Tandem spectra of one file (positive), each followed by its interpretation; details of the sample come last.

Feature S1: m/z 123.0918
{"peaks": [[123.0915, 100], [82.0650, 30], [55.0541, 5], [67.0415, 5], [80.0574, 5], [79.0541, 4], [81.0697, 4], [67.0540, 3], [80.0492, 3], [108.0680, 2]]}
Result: Formula C7H10N2, ion [M+H]+. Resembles 2,3,5-Trimethylpyrazine (n1c(C)cnc(C)c1C) but not peak for peak; possibly an isomer. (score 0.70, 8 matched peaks). Retention 15.8 min.
Peaks:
123.0915 = C7H11N2+ (precursor)
82.0650 = C5H8N+ (C2H3N lost)
80.0492 = C5H6N+ (C2H5N lost)
55.0541 = C4H7+ (C3H4N2 lost)

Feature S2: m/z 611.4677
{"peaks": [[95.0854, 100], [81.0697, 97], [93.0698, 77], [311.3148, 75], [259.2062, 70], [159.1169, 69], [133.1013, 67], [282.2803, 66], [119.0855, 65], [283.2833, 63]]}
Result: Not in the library, but it fragments like DG 36:6 offset by -2.0157 = -H2. (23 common, 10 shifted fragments) Likely C39H62O5, observed as [M+H]+. The formula is firmer than the structure. Retention 15.8 min.
Peaks:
259.2062 = C18H27O+
159.1169 = C12H15+
133.1013 = C10H13+
119.0855 = C9H11+
95.0854 = C7H11+
93.0698 = C7H9+
81.0697 = C6H9+

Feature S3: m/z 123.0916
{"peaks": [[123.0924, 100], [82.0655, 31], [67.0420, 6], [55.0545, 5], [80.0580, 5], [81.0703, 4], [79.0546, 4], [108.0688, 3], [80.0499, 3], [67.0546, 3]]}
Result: Tentative: 2,3,5-Trimethylpyrazine (C7H10N2, [M+H]+), Cc1cnc(C)c(C)n1, or a close isomer. Class: Organoheterocyclic compounds > Diazines. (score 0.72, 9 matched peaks). Retention 15.8 min.
Peaks:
123.0924 = C7H11N2+ (precursor)
108.0688 = C6H8N2+•
82.0655 = C5H8N+ (C2H3N lost)
80.0499 = C5H6N+ (C2H5N lost)
55.0545 = C4H7+ (C3H4N2 lost)

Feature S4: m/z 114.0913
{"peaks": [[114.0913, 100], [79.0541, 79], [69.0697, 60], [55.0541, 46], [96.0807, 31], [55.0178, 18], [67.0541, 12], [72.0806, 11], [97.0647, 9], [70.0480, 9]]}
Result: Ion formula C6H12NO+; adduct and structure open. Retention 15.9 min.
Peaks:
114.0913 = C6H12NO+ (precursor)
97.0647 = C6H9O+ (NH3 lost)
96.0807 = C6H10N+ (H2O lost)
79.0541 = C6H7+ (H2O + NH3 lost)
72.0806 = C4H10N+ (C2H2O lost)
69.0697 = C5H9+ (CH3NO lost)
67.0541 = C5H7+ (CH5NO lost)
55.0541 = C4H7+ (C2H5NO lost)
55.0178 = C3H3O+ (C3H9N lost)

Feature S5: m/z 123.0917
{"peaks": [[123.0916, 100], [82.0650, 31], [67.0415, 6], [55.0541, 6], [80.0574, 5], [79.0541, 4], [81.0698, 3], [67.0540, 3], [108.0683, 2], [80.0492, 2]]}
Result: [M+H]+ of C7H10N2. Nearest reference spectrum 2,3,5-Trimethylpyrazine, Cc1cnc(C)c(C)n1; the fit is partial, so an isomer is as likely. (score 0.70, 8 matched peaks). Retention 15.9 min.
Peaks:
123.0916 = C7H11N2+ (precursor)
82.0650 = C5H8N+ (C2H3N lost)
80.0492 = C5H6N+ (C2H5N lost)
55.0541 = C4H7+ (C3H4N2 lost)

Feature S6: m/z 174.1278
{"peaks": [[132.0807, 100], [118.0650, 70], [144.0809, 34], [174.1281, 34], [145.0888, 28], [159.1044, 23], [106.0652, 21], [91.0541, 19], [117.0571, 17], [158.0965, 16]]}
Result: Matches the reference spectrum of 2,2,4-Trimethyl-1,2-dihydroquinoline. Formula C12H15N, ion [M+H]+, structure CC1=CC(C)(C)Nc2ccccc21. Retention 15.9 min.
Peaks:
174.1281 = C12H16N+ (precursor)
159.1044 = C11H13N+•
158.0965 = C11H12N+ (CH4 lost)
145.0888 = C10H11N+•
144.0809 = C10H10N+ (C2H6 lost)
132.0807 = C9H10N+ (C3H6 lost)
118.0650 = C8H8N+ (C4H8 lost)
117.0571 = C8H7N+•
106.0652 = C7H8N+ (C5H8 lost)
91.0541 = C7H7+ (C5H9N lost)

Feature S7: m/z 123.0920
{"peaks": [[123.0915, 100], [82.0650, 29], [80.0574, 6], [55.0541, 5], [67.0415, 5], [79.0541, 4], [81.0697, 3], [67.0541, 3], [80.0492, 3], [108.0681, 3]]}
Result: C7H10N2, [M+H]+: 2,3,5-Trimethylpyrazine or an isomer (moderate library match). Cc1cnc(C)c(C)n1. Belongs to Organoheterocyclic compounds / Diazines. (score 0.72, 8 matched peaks). Retention 15.9 min.
Peaks:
123.0915 = C7H11N2+ (precursor)
82.0650 = C5H8N+ (C2H3N lost)
80.0492 = C5H6N+ (C2H5N lost)
55.0541 = C4H7+ (C3H4N2 lost)

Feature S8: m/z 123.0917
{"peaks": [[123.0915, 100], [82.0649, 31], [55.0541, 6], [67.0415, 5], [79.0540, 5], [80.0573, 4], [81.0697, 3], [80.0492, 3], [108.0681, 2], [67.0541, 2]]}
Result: Level 3: C7H10N2 | [M+H]+ | 2,3,5-Trimethylpyrazine or isomer | Cc1ncc(C)nc1C. Class: Diazines. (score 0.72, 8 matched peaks). Retention 16.0 min.
Peaks:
123.0915 = C7H11N2+ (precursor)
82.0649 = C5H8N+ (C2H3N lost)
80.0492 = C5H6N+ (C2H5N lost)
55.0541 = C4H7+ (C3H4N2 lost)

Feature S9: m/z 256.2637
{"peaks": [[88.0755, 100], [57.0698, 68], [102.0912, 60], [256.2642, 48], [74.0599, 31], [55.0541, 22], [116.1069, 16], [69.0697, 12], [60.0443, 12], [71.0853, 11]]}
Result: Putatively Palmitamide (C16H33NO, [M+H]+): CCCCCCCCCCCCCCCC(N)=O The spectrum does not place double bonds or branches. Retention 16.0 min.
Peaks:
256.2642 = C16H34NO+ (precursor)
116.1069 = C6H14NO+ (C10H20 lost)
102.0912 = C5H12NO+ (C11H22 lost)
88.0755 = C4H10NO+ (C12H24 lost)
74.0599 = C3H8NO+ (C13H26 lost)
71.0853 = C5H11+ (C11H23NO lost)
69.0697 = C5H9+ (C11H25NO lost)
57.0698 = C4H9+ (C12H25NO lost)
55.0541 = C4H7+

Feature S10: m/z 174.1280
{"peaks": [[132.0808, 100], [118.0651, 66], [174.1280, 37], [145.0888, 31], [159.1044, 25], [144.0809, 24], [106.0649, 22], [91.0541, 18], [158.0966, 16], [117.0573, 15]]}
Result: Neutral formula C12H15N ([M+H]+); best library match 2,2,4-Trimethyl-1,2-dihydroquinoline, SMILES CC1=CC(C)(C)Nc2ccccc21. Retention 16.1 min.
Peaks:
174.1280 = C12H16N+ (precursor)
159.1044 = C11H13N+•
158.0966 = C11H12N+ (CH4 lost)
145.0888 = C10H11N+•
144.0809 = C10H10N+ (C2H6 lost)
132.0808 = C9H10N+ (C3H6 lost)
118.0651 = C8H8N+ (C4H8 lost)
117.0573 = C8H7N+•
106.0649 = C7H8N+ (C5H8 lost)
91.0541 = C7H7+ (C5H9N lost)

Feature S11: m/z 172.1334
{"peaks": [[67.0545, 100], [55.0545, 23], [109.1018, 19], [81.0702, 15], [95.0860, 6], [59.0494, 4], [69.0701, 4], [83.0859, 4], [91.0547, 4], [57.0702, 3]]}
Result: Ion formula C9H18NO2+; adduct and structure open. Retention 16.1 min.
Peaks:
109.1018 = C8H13+ (CH5NO2 lost)
95.0860 = C7H11+ (C2H7NO2 lost)
81.0702 = C6H9+ (C3H9NO2 lost)
69.0701 = C5H9+ (C4H9NO2 lost)
67.0545 = C5H7+ (C4H11NO2 lost)
59.0494 = C3H7O+ (C6H11NO lost)
55.0545 = C4H7+ (C5H11NO2 lost)

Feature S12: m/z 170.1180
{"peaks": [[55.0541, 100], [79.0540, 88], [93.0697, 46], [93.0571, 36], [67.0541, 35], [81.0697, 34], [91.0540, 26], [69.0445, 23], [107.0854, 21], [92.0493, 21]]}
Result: Ion formula C9H16NO2+; adduct and structure open. Retention 16.1 min.
Peaks:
107.0854 = C8H11+ (CH5NO2 lost)
93.0697 = C7H9+ (C2H7NO2 lost)
93.0571 = C6H7N+•
92.0493 = C6H6N+ (C3H10O2 lost)
91.0540 = C7H7+ (C2H9NO2 lost)
81.0697 = C6H9+ (C3H7NO2 lost)
79.0540 = C6H7+ (C3H9NO2 lost)
67.0541 = C5H7+ (C4H9NO2 lost)
55.0541 = C4H7+ (C5H9NO2 lost)
Structure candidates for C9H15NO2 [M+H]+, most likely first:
azecane-2,10-dione, O=C1CCCCCCCC(=O)N1 (0.10)
not listed (0.90)

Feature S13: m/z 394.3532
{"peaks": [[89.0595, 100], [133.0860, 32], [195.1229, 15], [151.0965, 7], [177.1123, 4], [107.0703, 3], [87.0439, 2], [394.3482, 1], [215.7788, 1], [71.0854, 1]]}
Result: C21H48NO5+; most likely C21H44O5 as [M+NH4]+. No structure assigned. Likely class: Organooxygen compounds. Retention 16.1 min.
Peaks:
394.3482 = C21H48NO5+ (precursor)
195.1229 = C8H19O5+ (C13H29N lost)
151.0965 = C6H15O4+
Structure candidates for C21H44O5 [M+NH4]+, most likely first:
2-[2-[2-(2-tridecoxyethoxy)ethoxy]ethoxy]ethanol, CCCCCCCCCCCCCOCCOCCOCCOCCO (0.13)
2-[2-[2-(2-tridecan-7-yloxyethoxy)ethoxy]ethoxy]ethanol, CCCCCCC(CCCCCC)OCCOCCOCCOCCO (0.06)
CCCCCCCCCCCC(C)OCCOCCOCCOCCO (in silico) (0.04)
not listed (0.77)

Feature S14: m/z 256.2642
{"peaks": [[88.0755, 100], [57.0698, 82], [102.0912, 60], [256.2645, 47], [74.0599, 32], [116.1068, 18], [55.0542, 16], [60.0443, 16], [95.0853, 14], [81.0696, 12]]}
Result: [M+H]+ of Palmitamide (C16H33NO); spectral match. CCCCCCCCCCCCCCCC(N)=O Lipid shorthand: FA 16:0 amide. Branching and double-bond position are not determined by this spectrum. Belongs to Lipids and lipid-like molecules / Fatty Acyls. Retention 16.2 min.
Peaks:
256.2645 = C16H34NO+ (precursor)
116.1068 = C6H14NO+ (C10H20 lost)
102.0912 = C5H12NO+ (C11H22 lost)
95.0853 = C7H11+ (C9H23NO lost)
88.0755 = C4H10NO+ (C12H24 lost)
81.0696 = C6H9+ (C10H25NO lost)
74.0599 = C3H8NO+ (C13H26 lost)
57.0698 = C4H9+ (C12H25NO lost)
55.0542 = C4H7+

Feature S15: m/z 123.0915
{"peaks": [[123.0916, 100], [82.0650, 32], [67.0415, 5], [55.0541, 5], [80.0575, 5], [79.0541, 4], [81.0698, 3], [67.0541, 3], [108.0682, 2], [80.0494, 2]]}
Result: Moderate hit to 2,3,5-Trimethylpyrazine, Cc1cnc(C)c(C)n1; C7H10N2 as [M+H]+. The formula is firmer than the structure. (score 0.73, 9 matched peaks). Retention 16.2 min.
Peaks:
123.0916 = C7H11N2+ (precursor)
82.0650 = C5H8N+ (C2H3N lost)
80.0494 = C5H6N+ (C2H5N lost)
55.0541 = C4H7+ (C3H4N2 lost)

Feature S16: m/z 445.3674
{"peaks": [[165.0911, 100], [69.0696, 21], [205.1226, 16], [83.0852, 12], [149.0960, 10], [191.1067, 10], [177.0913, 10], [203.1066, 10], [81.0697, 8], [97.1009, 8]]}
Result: Ion formula C29H49O3+; adduct and structure open. Likely class: Prenol lipids. Retention 16.2 min.
Peaks:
205.1226 = C13H17O2+
203.1066 = C13H15O2+
191.1067 = C12H15O2+
177.0913 = C11H13O2+
165.0911 = C10H13O2+
149.0960 = C10H13O+
97.1009 = C7H13+
83.0852 = C6H11+
81.0697 = C6H9+
69.0696 = C5H9+

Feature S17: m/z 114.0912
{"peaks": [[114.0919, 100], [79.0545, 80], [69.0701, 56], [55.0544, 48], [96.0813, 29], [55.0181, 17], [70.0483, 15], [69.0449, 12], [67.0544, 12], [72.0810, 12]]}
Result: Ion formula C6H12NO+; adduct and structure open. Retention 16.2 min.
Peaks:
114.0919 = C6H12NO+ (precursor)
96.0813 = C6H10N+ (H2O lost)
79.0545 = C6H7+ (H2O + NH3 lost)
72.0810 = C4H10N+ (C2H2O lost)
69.0701 = C5H9+ (CH3NO lost)
67.0544 = C5H7+ (CH5NO lost)
55.0544 = C4H7+ (C2H5NO lost)
55.0181 = C3H3O+ (C3H9N lost)

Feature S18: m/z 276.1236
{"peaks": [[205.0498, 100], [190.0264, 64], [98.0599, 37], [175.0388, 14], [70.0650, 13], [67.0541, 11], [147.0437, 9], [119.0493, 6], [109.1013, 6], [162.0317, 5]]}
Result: C15H18NO4+; most likely C15H17NO4 as [M+H]+. No structure assigned. Retention 16.3 min.
Peaks:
205.0498 = C11H9O4+ (C4H9N lost)
190.0264 = C10H6O4+•
175.0388 = C10H7O3+ (C5H11NO lost)
147.0437 = C9H7O2+ (C6H11NO2 lost)
119.0493 = C8H7O+ (C7H11NO3 lost)
109.1013 = C8H13+ (C7H5NO4 lost)
98.0599 = C5H8NO+ (C10H10O3 lost)
70.0650 = C4H8N+
67.0541 = C5H7+
Structure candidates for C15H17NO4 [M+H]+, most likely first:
COc1cc2c(cc1C=CC(=O)N1CCCC1)OCO2 (0.49)
COc1cc(C=CC(=O)N2CCCC2)cc2c1OCO2 (0.05)
not listed (0.46)

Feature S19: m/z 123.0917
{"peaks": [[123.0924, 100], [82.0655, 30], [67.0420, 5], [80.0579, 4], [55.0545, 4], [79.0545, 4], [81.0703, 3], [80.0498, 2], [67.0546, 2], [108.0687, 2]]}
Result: Formula C7H10N2, ion [M+H]+. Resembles 2,3,5-Trimethylpyrazine (Cc1cnc(C)c(C)n1) but not peak for peak; possibly an isomer. Belongs to Organoheterocyclic compounds > Diazines. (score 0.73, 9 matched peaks). Retention 16.3 min.
Peaks:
123.0924 = C7H11N2+ (precursor)
82.0655 = C5H8N+ (C2H3N lost)
80.0498 = C5H6N+ (C2H5N lost)
55.0545 = C4H7+ (C3H4N2 lost)

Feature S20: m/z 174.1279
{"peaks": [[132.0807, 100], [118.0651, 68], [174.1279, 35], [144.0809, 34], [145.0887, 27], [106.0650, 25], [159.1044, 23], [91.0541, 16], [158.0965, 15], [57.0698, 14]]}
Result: 2,2,4-Trimethyl-1,2-dihydroquinoline, C12H15N, [M+H]+, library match (level 2). SMILES CC1=CC(C)(C)Nc2ccccc21. Compound class: Organoheterocyclic compounds / Quinolines and derivatives. Retention 16.3 min.
Peaks:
174.1279 = C12H16N+ (precursor)
159.1044 = C11H13N+•
158.0965 = C11H12N+ (CH4 lost)
145.0887 = C10H11N+•
144.0809 = C10H10N+ (C2H6 lost)
132.0807 = C9H10N+ (C3H6 lost)
118.0651 = C8H8N+ (C4H8 lost)
106.0650 = C7H8N+ (C5H8 lost)
91.0541 = C7H7+ (C5H9N lost)
57.0698 = C4H9+ (C8H7N lost)

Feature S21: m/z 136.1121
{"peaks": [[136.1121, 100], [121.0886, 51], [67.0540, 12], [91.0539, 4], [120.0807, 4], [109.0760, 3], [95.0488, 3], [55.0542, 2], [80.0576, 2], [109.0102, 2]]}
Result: Ion formula C9H14N+; adduct and structure open. Retention 16.3 min.
Peaks:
136.1121 = C9H14N+ (precursor)
121.0886 = C8H11N+•
120.0807 = C8H10N+ (CH4 lost)
91.0539 = C7H7+ (C2H7N lost)
67.0540 = C5H7+ (C4H7N lost)
55.0542 = C4H7+ (C5H7N lost)

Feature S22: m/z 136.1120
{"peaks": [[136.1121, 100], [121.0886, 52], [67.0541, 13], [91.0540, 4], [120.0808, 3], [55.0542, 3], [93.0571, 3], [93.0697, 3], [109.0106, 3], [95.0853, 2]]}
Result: Ion formula C9H14N+; adduct and structure open. Retention 16.5 min.
Peaks:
136.1121 = C9H14N+ (precursor)
121.0886 = C8H11N+•
120.0808 = C8H10N+ (CH4 lost)
93.0697 = C7H9+ (C2H5N lost)
91.0540 = C7H7+ (C2H7N lost)
67.0541 = C5H7+ (C4H7N lost)
55.0542 = C4H7+ (C5H7N lost)

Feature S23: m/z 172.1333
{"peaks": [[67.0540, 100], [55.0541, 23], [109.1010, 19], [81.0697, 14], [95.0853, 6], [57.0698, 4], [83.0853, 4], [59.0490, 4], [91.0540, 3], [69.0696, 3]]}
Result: Ion formula C9H18NO2+; adduct and structure open. Retention 16.5 min.
Peaks:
109.1010 = C8H13+ (CH5NO2 lost)
95.0853 = C7H11+ (C2H7NO2 lost)
81.0697 = C6H9+ (C3H9NO2 lost)
67.0540 = C5H7+ (C4H11NO2 lost)
57.0698 = C4H9+ (C5H9NO2 lost)
55.0541 = C4H7+ (C5H11NO2 lost)

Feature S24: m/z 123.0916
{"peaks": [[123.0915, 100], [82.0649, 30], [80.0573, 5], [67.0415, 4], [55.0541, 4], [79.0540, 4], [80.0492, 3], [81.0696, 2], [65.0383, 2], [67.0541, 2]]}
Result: Formula C7H10N2, ion [M+H]+. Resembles 2,3,5-Trimethylpyrazine (Cc1cnc(C)c(C)n1) but not peak for peak; possibly an isomer. Belongs to Organoheterocyclic compounds / Diazines. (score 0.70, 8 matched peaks). Retention 16.5 min.
Peaks:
123.0915 = C7H11N2+ (precursor)
82.0649 = C5H8N+ (C2H3N lost)
80.0492 = C5H6N+ (C2H5N lost)
55.0541 = C4H7+ (C3H4N2 lost)

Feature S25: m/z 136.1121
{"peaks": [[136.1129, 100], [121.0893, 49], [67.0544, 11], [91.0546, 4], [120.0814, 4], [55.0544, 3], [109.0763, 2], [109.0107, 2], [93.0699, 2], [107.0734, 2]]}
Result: Ion formula C9H14N+; adduct and structure open. Retention 16.7 min.
Peaks:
136.1129 = C9H14N+ (precursor)
121.0893 = C8H11N+•
120.0814 = C8H10N+ (CH4 lost)
91.0546 = C7H7+ (C2H7N lost)
67.0544 = C5H7+ (C4H7N lost)
55.0544 = C4H7+ (C5H7N lost)

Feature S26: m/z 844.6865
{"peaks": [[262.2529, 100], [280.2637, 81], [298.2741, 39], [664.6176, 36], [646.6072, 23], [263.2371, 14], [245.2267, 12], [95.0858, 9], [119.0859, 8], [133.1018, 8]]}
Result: C48H94NO10+; most likely C48H93NO10 as [M+H]+. No structure assigned. Retention 16.7 min.
Peaks:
298.2741 = C18H36NO2+
280.2637 = C18H34NO+
263.2371 = C18H31O+
262.2529 = C18H32N+
245.2267 = C18H29+
133.1018 = C10H13+
119.0859 = C9H11+
95.0858 = C7H11+

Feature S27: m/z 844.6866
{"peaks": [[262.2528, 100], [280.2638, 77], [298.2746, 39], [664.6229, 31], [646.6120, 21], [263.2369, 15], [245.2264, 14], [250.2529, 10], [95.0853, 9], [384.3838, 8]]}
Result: C48H94NO10+; most likely C48H93NO10 as [M+H]+. No structure assigned. Retention 16.8 min.
Peaks:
664.6229 = C42H82NO4+ (C6H12O6 lost)
646.6120 = C42H80NO3+ (C6H14O7 lost)
384.3838 = C24H50NO2+
298.2746 = C18H36NO2+
280.2638 = C18H34NO+
263.2369 = C18H31O+
262.2528 = C18H32N+
250.2529 = C17H32N+
245.2264 = C18H29+
95.0853 = C7H11+

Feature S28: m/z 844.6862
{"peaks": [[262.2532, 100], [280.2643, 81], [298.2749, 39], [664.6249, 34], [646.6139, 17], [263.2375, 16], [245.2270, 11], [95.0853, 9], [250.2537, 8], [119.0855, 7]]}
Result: C48H94NO10+; most likely C48H93NO10 as [M+H]+. No structure assigned. Retention 16.9 min.
Peaks:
664.6249 = C42H82NO4+ (C6H12O6 lost)
646.6139 = C42H80NO3+ (C6H14O7 lost)
298.2749 = C18H36NO2+
280.2643 = C18H34NO+
263.2375 = C18H31O+
262.2532 = C18H32N+
250.2537 = C17H32N+
245.2270 = C18H29+
119.0855 = C9H11+
95.0853 = C7H11+

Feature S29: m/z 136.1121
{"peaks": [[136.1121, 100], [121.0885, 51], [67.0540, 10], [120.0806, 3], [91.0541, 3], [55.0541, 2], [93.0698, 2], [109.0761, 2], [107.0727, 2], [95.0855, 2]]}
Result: Ion formula C9H14N+; adduct and structure open. Retention 16.9 min.
Peaks:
136.1121 = C9H14N+ (precursor)
121.0885 = C8H11N+•
120.0806 = C8H10N+ (CH4 lost)
93.0698 = C7H9+ (C2H5N lost)
91.0541 = C7H7+ (C2H7N lost)
67.0540 = C5H7+ (C4H7N lost)
55.0541 = C4H7+ (C5H7N lost)

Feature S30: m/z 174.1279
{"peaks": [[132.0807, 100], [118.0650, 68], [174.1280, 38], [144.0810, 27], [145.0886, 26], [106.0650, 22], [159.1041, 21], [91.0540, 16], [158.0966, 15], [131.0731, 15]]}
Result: [M+H]+ of 2,2,4-Trimethyl-1,2-dihydroquinoline (C12H15N); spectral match. CC1=CC(C)(C)Nc2ccccc21 Regioisomers cannot be ruled out by MS2. Compound class: Organoheterocyclic compounds > Quinolines and derivatives. Retention 16.9 min.
Peaks:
174.1280 = C12H16N+ (precursor)
159.1041 = C11H13N+•
158.0966 = C11H12N+ (CH4 lost)
145.0886 = C10H11N+•
144.0810 = C10H10N+ (C2H6 lost)
132.0807 = C9H10N+ (C3H6 lost)
131.0731 = C9H9N+•
118.0650 = C8H8N+ (C4H8 lost)
106.0650 = C7H8N+ (C5H8 lost)
91.0540 = C7H7+ (C5H9N lost)

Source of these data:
Organism: Piper
MS platform: Orbitrap ID-X
Preparation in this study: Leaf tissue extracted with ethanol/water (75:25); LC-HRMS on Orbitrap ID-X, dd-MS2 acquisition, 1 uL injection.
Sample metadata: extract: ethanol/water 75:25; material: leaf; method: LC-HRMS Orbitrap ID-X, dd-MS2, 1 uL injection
Data set: Piper Plants LC-HRMS Screening
MassIVE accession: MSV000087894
